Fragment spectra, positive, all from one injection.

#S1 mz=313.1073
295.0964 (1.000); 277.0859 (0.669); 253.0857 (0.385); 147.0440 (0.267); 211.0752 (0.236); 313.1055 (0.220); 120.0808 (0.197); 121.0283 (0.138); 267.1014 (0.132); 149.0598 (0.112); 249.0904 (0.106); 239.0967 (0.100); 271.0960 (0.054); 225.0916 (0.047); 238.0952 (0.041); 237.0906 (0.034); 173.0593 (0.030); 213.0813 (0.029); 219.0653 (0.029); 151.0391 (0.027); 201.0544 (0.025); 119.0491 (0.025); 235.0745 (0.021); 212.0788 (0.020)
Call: Formula only (level 4): ion C18H17O5+; adduct uncertain. RT 3.2 min.
Annotated peaks: 121.0283 = C7H5O2+ (loss of C11H12O3) | 147.0440 = C9H7O2+ (loss of C9H10O3) | 149.0598 = C9H9O2+ (loss of C9H8O3) | 211.0752 = C14H11O2+ (loss of C4H6O3) | 225.0916 = C15H13O2+ (loss of C3H4O3) | 249.0904 = C17H13O2+ (loss of CH2O2 + H2O) | 253.0857 = C16H13O3+ (loss of C2H4O2) | 267.1014 = C17H15O3+ (loss of CH2O2) | 271.0960 = C16H15O4+ (loss of C2H2O) | 277.0859 = C18H13O3+ (loss of 2 H2O) | 295.0964 = C18H15O4+ (loss of H2O) | 313.1055 = C18H17O5+ (precursor)

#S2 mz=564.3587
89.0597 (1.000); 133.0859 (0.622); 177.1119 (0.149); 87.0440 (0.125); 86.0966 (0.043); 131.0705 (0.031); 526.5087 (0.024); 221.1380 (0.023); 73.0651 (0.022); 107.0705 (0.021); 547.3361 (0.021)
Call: Tentative: dodecaethylene glycol (C24H50O13, [M+NH4]+), OCCOCCOCCOCCOCCOCCOCCOCCOCCOCCOCCOCCO, or a close isomer. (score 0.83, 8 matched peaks). RT 3.0 min.
Annotated peaks: 73.0651 = C4H9O+ | 87.0440 = C4H7O2+ | 89.0597 = C4H9O2+ | 131.0705 = C6H11O3+ | 133.0859 = C6H13O3+ | 177.1119 = C8H17O4+ | 221.1380 = C10H21O5+

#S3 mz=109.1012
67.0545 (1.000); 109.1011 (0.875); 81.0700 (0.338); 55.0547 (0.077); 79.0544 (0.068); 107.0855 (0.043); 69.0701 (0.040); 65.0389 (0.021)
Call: Ion formula C8H13+; adduct and structure open. May be an in-source fragment. Confidence 1.00. RT 3.0 min.
Annotated peaks: 55.0547 = C4H7+ (loss of C4H6) | 67.0545 = C5H7+ (loss of C3H6) | 69.0701 = C5H9+ (loss of C3H4) | 79.0544 = C6H7+ (loss of C2H6) | 81.0700 = C6H9+ (loss of C2H4) | 109.1011 = C8H13+ (precursor)

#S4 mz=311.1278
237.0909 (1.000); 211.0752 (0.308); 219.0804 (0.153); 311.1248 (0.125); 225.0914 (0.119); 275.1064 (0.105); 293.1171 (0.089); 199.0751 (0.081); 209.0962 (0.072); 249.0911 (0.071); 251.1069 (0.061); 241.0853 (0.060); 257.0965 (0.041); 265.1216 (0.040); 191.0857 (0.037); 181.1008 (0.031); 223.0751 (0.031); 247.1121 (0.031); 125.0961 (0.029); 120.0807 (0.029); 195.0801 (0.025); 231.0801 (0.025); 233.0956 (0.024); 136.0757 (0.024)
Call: Ion formula C19H19O4+; adduct and structure open. Confidence 1.00. RT 3.0 min.
Annotated peaks: 199.0751 = C13H11O2+ (loss of C6H8O2) | 209.0962 = C15H13O+ (loss of C4H6O3) | 211.0752 = C14H11O2+ (loss of C5H8O2) | 219.0804 = C16H11O+ (loss of C3H8O3) | 225.0914 = C15H13O2+ (loss of C4H6O2) | 237.0909 = C16H13O2+ (loss of C3H6O2) | 241.0853 = C15H13O3+ (loss of C4H6O) | 249.0911 = C17H13O2+ (loss of C2H6O2) | 251.1069 = C17H15O2+ (loss of C2H4O2) | 257.0965 = C19H13O+ (loss of 3 H2O) | 275.1064 = C19H15O2+ (loss of 2 H2O) | 293.1171 = C19H17O3+ (loss of H2O) | 311.1248 = C19H19O4+ (precursor)

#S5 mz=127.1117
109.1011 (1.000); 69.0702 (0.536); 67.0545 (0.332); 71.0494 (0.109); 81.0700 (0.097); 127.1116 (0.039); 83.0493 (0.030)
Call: Ion formula C8H15O+; adduct and structure open. Confidence 1.00. RT 3.0 min.
Ranked candidates for C8H14O [M+H]+: sulcatone, CC(=O)CCC=C(C)C: 0.17 | 5-Octen-2-one, CCC=CCCC(C)=O: 0.05 | 5-Methyl-5-hepten-2-one, CC=C(C)CCC(C)=O: 0.05 | something else: 0.73
Annotated peaks: 67.0545 = C5H7+ (loss of C3H8O) | 69.0702 = C5H9+ (loss of C3H6O) | 71.0494 = C4H7O+ (loss of C4H8) | 81.0700 = C6H9+ (loss of C2H6O) | 109.1011 = C8H13+ (loss of H2O) | 127.1116 = C8H15O+ (precursor)

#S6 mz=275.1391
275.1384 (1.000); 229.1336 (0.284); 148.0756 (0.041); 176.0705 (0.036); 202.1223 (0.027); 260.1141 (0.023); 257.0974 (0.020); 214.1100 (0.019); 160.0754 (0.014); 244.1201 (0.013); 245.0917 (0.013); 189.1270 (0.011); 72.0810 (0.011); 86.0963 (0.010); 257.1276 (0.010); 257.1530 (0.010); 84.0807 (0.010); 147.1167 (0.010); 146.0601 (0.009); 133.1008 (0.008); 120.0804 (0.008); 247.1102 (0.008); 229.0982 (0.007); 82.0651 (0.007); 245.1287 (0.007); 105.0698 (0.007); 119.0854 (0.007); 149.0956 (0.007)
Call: Likely formula C15H18N2O3 ([M+H]+, ion C15H19N2O3+). Confidence 0.82. RT 3.2 min.
Ranked candidates for C15H18N2O3 [M+H]+: COc1ccc(C=C2NC(=O)C(C(C)C)NC2=O)cc1: 0.09 | Cc1c(CO)c2c(n1C)C(=O)C=C(N1CC1(C)C)C2=O: 0.04 | something else: 0.87
Annotated peaks: 148.0756 = C9H10NO+ (loss of C6H9NO2) | 160.0754 = C10H10NO+ (loss of C5H9NO2) | 176.0705 = C10H10NO2+ (loss of C5H9NO) | 202.1223 = C13H16NO+ (loss of C2H3NO2) | 229.1336 = C14H17N2O+ (loss of CH2O2) | 245.0917 = C13H13N2O3+ (loss of C2H6) | 275.1384 = C15H19N2O3+ (precursor)

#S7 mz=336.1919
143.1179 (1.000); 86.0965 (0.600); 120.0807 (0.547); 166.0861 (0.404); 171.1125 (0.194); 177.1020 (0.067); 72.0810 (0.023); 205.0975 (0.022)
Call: Likely formula C17H25N3O4 ([M+H]+, ion C17H26N3O4+). Confidence 1.00. RT 3.1 min.
Ranked candidates for C17H25N3O4 [M+H]+: Gly-Leu-Phe, CC(C)CC(NC(=O)CN)C(=O)NC(Cc1ccccc1)C(=O)O: 0.20 | Leu-Gly-Phe, CC(C)CC(N)C(=O)NCC(=O)NC(Cc1ccccc1)C(=O)O: 0.05 | Val-Ala-Phe, CC(NC(=O)C(N)C(C)C)C(=O)NC(Cc1ccccc1)C(=O)O: 0.04 | something else: 0.71
Annotated peaks: 86.0965 = C5H12N+ | 120.0807 = C8H10N+ | 143.1179 = C7H15N2O+ (loss of C10H11NO3) | 166.0861 = C9H12NO2+ (loss of C8H14N2O2) | 171.1125 = C8H15N2O2+ (loss of C9H11NO2) | 177.1020 = C10H13N2O+ (loss of C7H13NO3)

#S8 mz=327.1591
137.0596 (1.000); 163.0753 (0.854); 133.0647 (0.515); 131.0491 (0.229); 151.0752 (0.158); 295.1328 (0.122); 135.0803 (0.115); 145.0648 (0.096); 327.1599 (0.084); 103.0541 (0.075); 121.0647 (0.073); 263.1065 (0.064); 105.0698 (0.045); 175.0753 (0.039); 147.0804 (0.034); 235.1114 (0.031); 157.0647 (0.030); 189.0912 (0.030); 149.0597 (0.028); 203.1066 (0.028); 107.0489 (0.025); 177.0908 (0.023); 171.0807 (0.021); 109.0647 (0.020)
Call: Ion formula C20H23O4+; adduct and structure open. Confidence 1.00. RT 3.1 min.
Ranked candidates: Secoisolariciresinol, COc1cc(CC(CO)C(CO)Cc2ccc(O)c(OC)c2)ccc1O as [M+H-2H2O]+: 0.30 | COc1ccc2c(c1)CC(C1COc3ccc(OC)cc3C1)CO2 as [M+H]+: 0.03 | something else: 0.67
Annotated peaks: 103.0541 = C8H7+ | 105.0698 = C8H9+ | 121.0647 = C8H9O+ | 131.0491 = C9H7O+ (loss of C11H16O3) | 133.0647 = C9H9O+ (loss of C11H14O3) | 135.0803 = C9H11O+ (loss of C11H12O3) | 137.0596 = C8H9O2+ (loss of C12H14O2) | 145.0648 = C10H9O+ (loss of C10H14O3) | 151.0752 = C9H11O2+ (loss of C11H12O2) | 163.0753 = C10H11O2+ (loss of C10H12O2) | 263.1065 = C18H15O2+ (loss of C2H8O2) | 295.1328 = C19H19O3+ (loss of CH4O) | 327.1599 = C20H23O4+ (precursor)

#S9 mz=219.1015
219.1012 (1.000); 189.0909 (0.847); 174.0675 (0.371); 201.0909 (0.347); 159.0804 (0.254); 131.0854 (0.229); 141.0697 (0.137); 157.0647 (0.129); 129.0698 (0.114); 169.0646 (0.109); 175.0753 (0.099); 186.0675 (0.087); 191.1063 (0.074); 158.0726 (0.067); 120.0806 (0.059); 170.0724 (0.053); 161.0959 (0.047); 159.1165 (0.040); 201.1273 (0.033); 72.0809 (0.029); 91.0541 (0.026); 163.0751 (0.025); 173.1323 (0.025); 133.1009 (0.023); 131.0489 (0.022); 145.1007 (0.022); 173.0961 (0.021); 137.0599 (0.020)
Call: Ion formula C13H15O3+; adduct and structure open. Confidence 1.00. RT 3.2 min.
Annotated peaks: 129.0698 = C10H9+ (loss of C3H6O3) | 131.0854 = C10H11+ (loss of C3H4O3) | 141.0697 = C11H9+ (loss of C2H6O3) | 157.0647 = C11H9O+ (loss of C2H6O2) | 159.0804 = C11H11O+ (loss of C2H4O2) | 161.0959 = C11H13O+ (loss of C2H2O2) | 169.0646 = C12H9O+ (loss of CH6O2) | 174.0675 = C11H10O2+• | 175.0753 = C11H11O2+ (loss of C2H4O) | 186.0675 = C12H10O2+• | 189.0909 = C12H13O2+ (loss of CH2O) | 191.1063 = C12H15O2+ (loss of CO) | 201.0909 = C13H13O2+ (loss of H2O) | 219.1012 = C13H15O3+ (precursor)

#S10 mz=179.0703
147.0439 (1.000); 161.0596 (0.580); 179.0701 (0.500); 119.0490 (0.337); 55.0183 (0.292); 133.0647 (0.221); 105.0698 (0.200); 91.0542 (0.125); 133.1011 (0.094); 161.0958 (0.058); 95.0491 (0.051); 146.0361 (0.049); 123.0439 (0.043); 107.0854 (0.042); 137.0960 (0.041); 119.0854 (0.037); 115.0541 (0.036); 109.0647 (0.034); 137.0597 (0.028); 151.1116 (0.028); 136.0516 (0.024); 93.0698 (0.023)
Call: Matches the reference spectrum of Coniferyl aldehyde. Formula C10H10O3, ion [M+H]+, structure COc1cc(C=CC=O)ccc1O. Compound class: Benzenoids > Phenols. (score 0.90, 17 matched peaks). RT 3.2 min.
Annotated peaks: 55.0183 = C3H3O+ (loss of C7H8O2) | 91.0542 = C7H7+ benzyl/tropylium | 95.0491 = C6H7O+ (loss of C4H4O2) | 105.0698 = C8H9+ (loss of C2H2O3) | 115.0541 = C9H7+ (loss of CH2O2 + H2O) | 119.0490 = C8H7O+ (loss of C2H4O2) | 123.0439 = C7H7O2+ (*c1ccc(O)c(OC)c1) | 133.0647 = C9H9O+ (loss of CH2O2) | 137.0597 = C8H9O2+ (loss of C2H2O) | 147.0439 = C9H7O2+ coumaroyl acylium | 161.0596 = C10H9O2+ (loss of H2O) | 179.0701 = C10H11O3+ (precursor)

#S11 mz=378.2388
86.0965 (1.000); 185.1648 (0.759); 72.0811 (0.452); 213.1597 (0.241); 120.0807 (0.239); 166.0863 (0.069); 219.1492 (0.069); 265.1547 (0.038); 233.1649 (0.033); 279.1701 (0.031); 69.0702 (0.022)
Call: Likely formula C20H31N3O4 ([M+H]+, ion C20H32N3O4+). Likely class: Polypeptides. Confidence 1.00. RT 3.1 min.
Ranked candidates for C20H31N3O4 [M+H]+: Ile-Val-Phe, CCC(C)C(N)C(=O)NC(C(=O)NC(Cc1ccccc1)C(=O)O)C(C)C: 0.44 | Leu-Val-Phe, CC(C)CC(N)C(=O)NC(C(=O)NC(Cc1ccccc1)C(=O)O)C(C)C: 0.04 | Val-Ile-Phe, CCC(C)C(NC(=O)C(N)C(C)C)C(=O)NC(Cc1ccccc1)C(=O)O: 0.03 | something else: 0.49
Annotated peaks: 72.0811 = C4H10N+ | 86.0965 = C5H12N+ | 120.0807 = C8H10N+ | 166.0863 = C9H12NO2+ | 185.1648 = C10H21N2O+ (loss of C10H11NO3) | 213.1597 = C11H21N2O2+ (loss of C9H11NO2) | 219.1492 = C13H19N2O+ (loss of C7H13NO3)

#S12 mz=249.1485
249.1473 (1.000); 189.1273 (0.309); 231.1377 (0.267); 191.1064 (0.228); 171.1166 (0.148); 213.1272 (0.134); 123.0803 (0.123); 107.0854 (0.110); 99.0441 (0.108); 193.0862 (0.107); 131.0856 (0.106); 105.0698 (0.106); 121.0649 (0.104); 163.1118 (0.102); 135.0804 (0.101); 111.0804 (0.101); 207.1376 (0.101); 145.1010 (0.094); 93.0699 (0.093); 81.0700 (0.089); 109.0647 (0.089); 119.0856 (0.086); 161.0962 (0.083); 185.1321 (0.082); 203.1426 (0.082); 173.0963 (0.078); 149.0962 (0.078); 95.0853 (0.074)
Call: Level 4: C15H21O3+. RT 3.2 min.
Annotated peaks: 81.0700 = C6H9+ (loss of C9H12O3) | 93.0699 = C7H9+ (loss of C8H12O3) | 95.0853 = C7H11+ (loss of C8H10O3) | 99.0441 = C5H7O2+ (loss of C10H14O) | 105.0698 = C8H9+ (loss of C7H12O3) | 107.0854 = C8H11+ (loss of C7H10O3) | 109.0647 = C7H9O+ (loss of C8H12O2) | 111.0804 = C7H11O+ (loss of C8H10O2) | 119.0856 = C9H11+ (loss of C6H10O3) | 121.0649 = C8H9O+ (loss of C7H12O2) | 123.0803 = C8H11O+ (loss of C7H10O2) | 131.0856 = C10H11+ (loss of C5H10O3) | 135.0804 = C9H11O+ (loss of C6H10O2) | 145.1010 = C11H13+ (loss of C4H8O3) | 149.0962 = C10H13O+ (loss of C5H8O2) | 161.0962 = C11H13O+ (loss of C4H8O2) | 163.1118 = C11H15O+ (loss of C4H6O2) | 171.1166 = C13H15+ (loss of C2H6O3) | 173.0963 = C12H13O+ (loss of C3H8O2) | 185.1321 = C14H17+ (loss of CH2O2 + H2O) | 189.1273 = C13H17O+ (loss of C2H4O2) | 191.1064 = C12H15O2+ (loss of C3H6O) | 193.0862 = C11H13O3+ (loss of C4H8) | 203.1426 = C14H19O+ (loss of CH2O2) | 207.1376 = C13H19O2+ (loss of C2H2O) | 213.1272 = C15H17O+ (loss of 2 H2O) | 231.1377 = C15H19O2+ (loss of H2O) | 249.1473 = C15H21O3+ (precursor)

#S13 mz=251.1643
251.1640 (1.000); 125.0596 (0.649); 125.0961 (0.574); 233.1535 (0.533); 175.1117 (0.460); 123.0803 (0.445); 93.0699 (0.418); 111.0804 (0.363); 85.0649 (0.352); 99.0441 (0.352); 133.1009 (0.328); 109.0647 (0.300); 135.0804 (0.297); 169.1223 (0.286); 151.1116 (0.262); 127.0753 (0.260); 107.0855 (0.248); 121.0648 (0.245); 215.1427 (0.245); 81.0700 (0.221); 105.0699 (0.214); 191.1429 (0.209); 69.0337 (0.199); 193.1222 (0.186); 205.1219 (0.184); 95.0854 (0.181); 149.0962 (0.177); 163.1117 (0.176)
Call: Likely formula C15H22O3 ([M+H]+, ion C15H23O3+). Confidence 0.80. RT 3.2 min.
Annotated peaks: 69.0337 = C4H5O+ (loss of C11H18O2) | 81.0700 = C6H9+ (loss of C9H14O3) | 85.0649 = C5H9O+ (loss of C10H14O2) | 93.0699 = C7H9+ (loss of C8H14O3) | 95.0854 = C7H11+ (loss of C8H12O3) | 99.0441 = C5H7O2+ (loss of C10H16O) | 105.0699 = C8H9+ (loss of C7H14O3) | 107.0855 = C8H11+ (loss of C7H12O3) | 109.0647 = C7H9O+ (loss of C8H14O2) | 111.0804 = C7H11O+ (loss of C8H12O2) | 121.0648 = C8H9O+ (loss of C7H14O2) | 123.0803 = C8H11O+ (loss of C7H12O2) | 125.0596 = C7H9O2+ (loss of C8H14O) | 125.0961 = C8H13O+ (loss of C7H10O2) | 127.0753 = C7H11O2+ (loss of C8H12O) | 133.1009 = C10H13+ (loss of C5H10O3) | 135.0804 = C9H11O+ (loss of C6H12O2) | 149.0962 = C10H13O+ (loss of C5H10O2) | 151.1116 = C10H15O+ (loss of C5H8O2) | 163.1117 = C11H15O+ (loss of C4H8O2) | 169.1223 = C10H17O2+ (loss of C5H6O) | 175.1117 = C12H15O+ (loss of C3H8O2) | 191.1429 = C13H19O+ (loss of C2H4O2) | 193.1222 = C12H17O2+ (loss of C3H6O) | 205.1219 = C13H17O2+ (loss of C2H6O) | 215.1427 = C15H19O+ (loss of 2 H2O) | 233.1535 = C15H21O2+ (loss of H2O) | 251.1640 = C15H23O3+ (precursor)

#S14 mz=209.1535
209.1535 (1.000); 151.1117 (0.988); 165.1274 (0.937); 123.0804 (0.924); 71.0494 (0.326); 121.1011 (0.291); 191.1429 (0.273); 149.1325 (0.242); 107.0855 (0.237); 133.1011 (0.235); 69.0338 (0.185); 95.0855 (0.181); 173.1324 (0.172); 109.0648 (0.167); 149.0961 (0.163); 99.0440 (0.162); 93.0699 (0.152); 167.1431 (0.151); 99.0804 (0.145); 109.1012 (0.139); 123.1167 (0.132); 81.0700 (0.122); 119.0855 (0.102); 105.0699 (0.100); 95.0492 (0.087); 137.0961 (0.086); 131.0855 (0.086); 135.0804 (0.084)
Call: Ion formula C13H21O2+; adduct and structure open. Confidence 1.00. RT 3.0 min.
Annotated peaks: 69.0338 = C4H5O+ (loss of C9H16O) | 71.0494 = C4H7O+ (loss of C9H14O) | 81.0700 = C6H9+ (loss of C7H12O2) | 93.0699 = C7H9+ (loss of C6H12O2) | 95.0492 = C6H7O+ (loss of C7H14O) | 95.0855 = C7H11+ (loss of C6H10O2) | 99.0440 = C5H7O2+ (loss of C8H14) | 99.0804 = C6H11O+ (loss of C7H10O) | 105.0699 = C8H9+ (loss of C5H12O2) | 107.0855 = C8H11+ (loss of C5H10O2) | 109.0648 = C7H9O+ (loss of C6H12O) | 109.1012 = C8H13+ (loss of C5H8O2) | 119.0855 = C9H11+ (loss of C4H10O2) | 121.1011 = C9H13+ (loss of C4H8O2) | 123.0804 = C8H11O+ (loss of C5H10O) | 123.1167 = C9H15+ (loss of C4H6O2) | 131.0855 = C10H11+ (loss of C3H10O2) | 133.1011 = C10H13+ (loss of C3H8O2) | 135.0804 = C9H11O+ (loss of C4H10O) | 137.0961 = C9H13O+ (loss of C4H8O) | 149.0961 = C10H13O+ (loss of C3H8O) | 149.1325 = C11H17+ (loss of C2H4O2) | 151.1117 = C10H15O+ (loss of C3H6O) | 165.1274 = C11H17O+ (loss of C2H4O) | 167.1431 = C11H19O+ (loss of C2H2O) | 173.1324 = C13H17+ (loss of 2 H2O) | 191.1429 = C13H19O+ (loss of H2O) | 209.1535 = C13H21O2+ (precursor)

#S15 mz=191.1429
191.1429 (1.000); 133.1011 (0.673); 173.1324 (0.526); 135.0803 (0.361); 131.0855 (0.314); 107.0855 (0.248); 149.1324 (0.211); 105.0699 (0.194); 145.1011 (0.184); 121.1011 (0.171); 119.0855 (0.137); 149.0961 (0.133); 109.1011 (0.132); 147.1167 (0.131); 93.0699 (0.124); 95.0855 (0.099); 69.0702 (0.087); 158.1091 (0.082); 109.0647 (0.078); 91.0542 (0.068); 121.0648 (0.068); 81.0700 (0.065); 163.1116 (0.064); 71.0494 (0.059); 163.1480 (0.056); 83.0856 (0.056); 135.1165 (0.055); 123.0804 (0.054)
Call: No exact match. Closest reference: Dihydrojasmonic Acid, CCCCCC1C(=O)CCC1CC(=O)O ([M+H-2H2O]+ 177.1274), shifted by +14.0157 (+CH2). 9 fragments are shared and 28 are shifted. Ion formula C13H19O+. Suggests one more CH2 (methylated form or homolog). The formula is firmer than the structure. Co-elutes with S14, which gives this ion as a fragment: possibly formed in the source. RT 3.0 min.
Annotated peaks: 69.0702 = C5H9+ (loss of C8H10O) | 71.0494 = C4H7O+ (loss of C9H12) | 81.0700 = C6H9+ (loss of C7H10O) | 83.0856 = C6H11+ (loss of C7H8O) | 91.0542 = C7H7+ (loss of C6H12O) | 93.0699 = C7H9+ (loss of C6H10O) | 95.0855 = C7H11+ (loss of C6H8O) | 105.0699 = C8H9+ (loss of C5H10O) | 107.0855 = C8H11+ (loss of C5H8O) | 109.0647 = C7H9O+ (loss of C6H10) | 109.1011 = C8H13+ (loss of C5H6O) | 119.0855 = C9H11+ (loss of C4H8O) | 121.0648 = C8H9O+ (loss of C5H10) | 121.1011 = C9H13+ (loss of C4H6O) | 123.0804 = C8H11O+ (loss of C5H8) | 131.0855 = C10H11+ (loss of C3H8O) | 133.1011 = C10H13+ (loss of C3H6O) | 135.0803 = C9H11O+ (loss of C4H8) | 135.1165 = C10H15+ (loss of C3H4O) | 145.1011 = C11H13+ (loss of C2H6O) | 147.1167 = C11H15+ (loss of C2H4O) | 149.0961 = C10H13O+ (loss of C3H6) | 149.1324 = C11H17+ (loss of C2H2O) | 158.1091 = C12H14+• | 163.1116 = C11H15O+ (loss of C2H4) | 163.1480 = C12H19+ (loss of CO) | 173.1324 = C13H17+ (loss of H2O) | 191.1429 = C13H19O+ (precursor)

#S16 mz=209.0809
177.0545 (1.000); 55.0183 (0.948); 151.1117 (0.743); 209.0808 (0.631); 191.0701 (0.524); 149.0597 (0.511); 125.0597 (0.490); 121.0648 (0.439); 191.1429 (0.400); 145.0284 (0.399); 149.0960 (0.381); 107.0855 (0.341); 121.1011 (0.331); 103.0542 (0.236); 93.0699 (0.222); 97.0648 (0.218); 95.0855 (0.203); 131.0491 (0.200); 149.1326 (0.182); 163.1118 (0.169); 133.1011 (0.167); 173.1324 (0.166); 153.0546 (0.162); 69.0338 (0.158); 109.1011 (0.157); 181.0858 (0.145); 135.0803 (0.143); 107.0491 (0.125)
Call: Sinapaldehyde, COc1cc(C=CC=O)cc(OC)c1O or a close isomer (C11H12O4, [M+H]+). Confidence 0.93. RT 3.2 min.
Ranked candidates for C11H12O4 [M+H]+: Sinapaldehyde, COc1cc(C=CC=O)cc(OC)c1O: 0.37 | something else: 0.63
Annotated peaks: 55.0183 = C3H3O+ (loss of C8H10O3) | 69.0338 = C4H5O+ (loss of C7H8O3) | 93.0699 = C7H9+ (loss of C4H4O4) | 95.0855 = C7H11+ (loss of C4H2O4) | 97.0648 = C6H9O+ (loss of C5H4O3) | 103.0542 = C8H7+ (loss of C3H6O4) | 107.0491 = C7H7O+ (loss of C4H6O3) | 107.0855 = C8H11+ (loss of C3H2O4) | 109.1011 = C8H13+ (loss of C3O4) | 121.0648 = C8H9O+ (loss of C3H4O3) | 121.1011 = C9H13+ (loss of C2O4) | 125.0597 = C7H9O2+ (loss of C4H4O2) | 131.0491 = C9H7O+ (loss of C2H6O3) | 135.0803 = C9H11O+ (loss of C2H2O3) | 145.0284 = C9H5O2+ (loss of C2H8O2) | 149.0597 = C9H9O2+ (loss of C2H4O2) | 153.0546 = C8H9O3+ (loss of C3H4O) | 177.0545 = C10H9O3+ (loss of CH4O) | 181.0858 = C10H13O3+ (loss of CO) | 191.0701 = C11H11O3+ (loss of H2O) | 209.0808 = C11H13O4+ (precursor)

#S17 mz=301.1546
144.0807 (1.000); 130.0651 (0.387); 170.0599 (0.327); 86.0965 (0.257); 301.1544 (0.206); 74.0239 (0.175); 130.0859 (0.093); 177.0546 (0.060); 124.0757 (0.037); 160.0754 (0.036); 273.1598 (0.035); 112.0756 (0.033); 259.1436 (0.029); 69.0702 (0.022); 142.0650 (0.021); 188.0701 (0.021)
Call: Ion formula C17H21N2O3+; adduct and structure open. Confidence 0.99. RT 3.0 min.
Annotated peaks: 74.0239 = C2H4NO2+ | 86.0965 = C5H12N+ | 130.0651 = C9H8N+ (loss of C8H13NO3) | 130.0859 = C6H12NO2+ (loss of C11H9NO) | 144.0807 = C10H10N+ (loss of C7H11NO3) | 170.0599 = C11H8NO+ (loss of C6H13NO2) | 177.0546 = C10H9O3+ (loss of C7H12N2) | 301.1544 = C17H21N2O3+ (precursor)

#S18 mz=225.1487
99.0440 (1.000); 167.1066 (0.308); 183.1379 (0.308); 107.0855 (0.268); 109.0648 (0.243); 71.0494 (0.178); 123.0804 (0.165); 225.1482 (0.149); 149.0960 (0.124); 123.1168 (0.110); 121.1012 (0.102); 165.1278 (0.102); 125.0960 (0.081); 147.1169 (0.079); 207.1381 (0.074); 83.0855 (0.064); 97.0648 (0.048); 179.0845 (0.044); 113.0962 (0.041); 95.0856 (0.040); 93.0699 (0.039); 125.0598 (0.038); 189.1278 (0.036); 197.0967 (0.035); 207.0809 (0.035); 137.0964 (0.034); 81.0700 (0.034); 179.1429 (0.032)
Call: Ion formula C13H21O3+; adduct and structure open. Confidence 1.00. RT 3.1 min.
Annotated peaks: 71.0494 = C4H7O+ (loss of C9H14O2) | 83.0855 = C6H11+ (loss of C7H10O3) | 97.0648 = C6H9O+ (loss of C7H12O2) | 99.0440 = C5H7O2+ (loss of C8H14O) | 107.0855 = C8H11+ (loss of C5H10O3) | 109.0648 = C7H9O+ (loss of C6H12O2) | 113.0962 = C7H13O+ (loss of C6H8O2) | 121.1012 = C9H13+ (loss of C4H8O3) | 123.0804 = C8H11O+ (loss of C5H10O2) | 123.1168 = C9H15+ (loss of C4H6O3) | 125.0960 = C8H13O+ (loss of C5H8O2) | 147.1169 = C11H15+ (loss of C2H6O3) | 149.0960 = C10H13O+ (loss of C3H8O2) | 165.1278 = C11H17O+ (loss of C2H4O2) | 167.1066 = C10H15O2+ (loss of C3H6O) | 183.1379 = C11H19O2+ (loss of C2H2O) | 207.1381 = C13H19O2+ (loss of H2O) | 225.1482 = C13H21O3+ (precursor)

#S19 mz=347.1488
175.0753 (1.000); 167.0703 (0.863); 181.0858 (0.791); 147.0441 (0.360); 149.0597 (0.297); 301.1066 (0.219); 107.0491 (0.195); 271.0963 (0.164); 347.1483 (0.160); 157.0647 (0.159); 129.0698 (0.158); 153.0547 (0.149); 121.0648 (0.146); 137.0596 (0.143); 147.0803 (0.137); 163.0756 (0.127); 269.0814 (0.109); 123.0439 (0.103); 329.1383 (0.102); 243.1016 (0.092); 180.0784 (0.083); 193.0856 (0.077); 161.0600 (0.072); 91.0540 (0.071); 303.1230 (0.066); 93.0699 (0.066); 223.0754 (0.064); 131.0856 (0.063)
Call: Ion formula C19H23O6+; adduct and structure open. Confidence 1.00. RT 3.1 min.
Annotated peaks: 91.0540 = C7H7+ | 93.0699 = C7H9+ | 107.0491 = C7H7O+ | 121.0648 = C8H9O+ | 123.0439 = C7H7O2+ | 129.0698 = C10H9+ | 131.0856 = C10H11+ | 137.0596 = C8H9O2+ | 147.0441 = C9H7O2+ | 147.0803 = C10H11O+ | 149.0597 = C9H9O2+ (loss of C10H14O4) | 153.0547 = C8H9O3+ (loss of C11H14O3) | 157.0647 = C11H9O+ (loss of C8H14O5) | 161.0600 = C10H9O2+ (loss of C9H14O4) | 163.0756 = C10H11O2+ (loss of C9H12O4) | 167.0703 = C9H11O3+ (loss of C10H12O3) | 175.0753 = C11H11O2+ (loss of C8H12O4) | 181.0858 = C10H13O3+ (loss of C9H10O3) | 193.0856 = C11H13O3+ (loss of C8H10O3) | 243.1016 = C15H15O3+ (loss of C4H8O3) | 269.0814 = C16H13O4+ (loss of C3H10O2) | 271.0963 = C16H15O4+ (loss of C3H8O2) | 301.1066 = C17H17O5+ (loss of C2H6O) | 303.1230 = C17H19O5+ (loss of C2H4O) | 329.1383 = C19H21O5+ (loss of H2O) | 347.1483 = C19H23O6+ (precursor)

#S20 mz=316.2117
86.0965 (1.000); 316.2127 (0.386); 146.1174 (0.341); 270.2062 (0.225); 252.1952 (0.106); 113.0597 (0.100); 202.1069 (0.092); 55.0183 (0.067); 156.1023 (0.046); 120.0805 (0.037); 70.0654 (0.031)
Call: Likely formula C16H29NO5 ([M+H]+, ion C16H30NO5+). Confidence 0.90. RT 3.2 min.
Ranked candidates for C16H29NO5 [M+H]+: CC(C)CC(NC(=O)CCCCCCCCC(=O)O)C(=O)O (in silico): 0.09 | CCC(C)C(NC(=O)CCCCCCCCC(=O)O)C(=O)O (in silico): 0.05 | CCCCCCCC(=O)N(C(=O)CO)C(C(=O)O)C(C)CC (in silico): 0.03 | something else: 0.83
Annotated peaks: 55.0183 = C3H3O+ | 86.0965 = C5H12N+ | 113.0597 = C6H9O2+ | 146.1174 = C7H16NO2+ (loss of C9H14O3) | 156.1023 = C8H14NO2+ (loss of C8H16O3) | 202.1069 = C9H16NO4+ (loss of C7H14O) | 252.1952 = C15H26NO2+ (loss of CH2O2 + H2O) | 270.2062 = C15H28NO3+ (loss of CH2O2) | 316.2127 = C16H30NO5+ (precursor)

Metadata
Source given for the study: environmental samples
Acquired on: Q Exactive
Sample: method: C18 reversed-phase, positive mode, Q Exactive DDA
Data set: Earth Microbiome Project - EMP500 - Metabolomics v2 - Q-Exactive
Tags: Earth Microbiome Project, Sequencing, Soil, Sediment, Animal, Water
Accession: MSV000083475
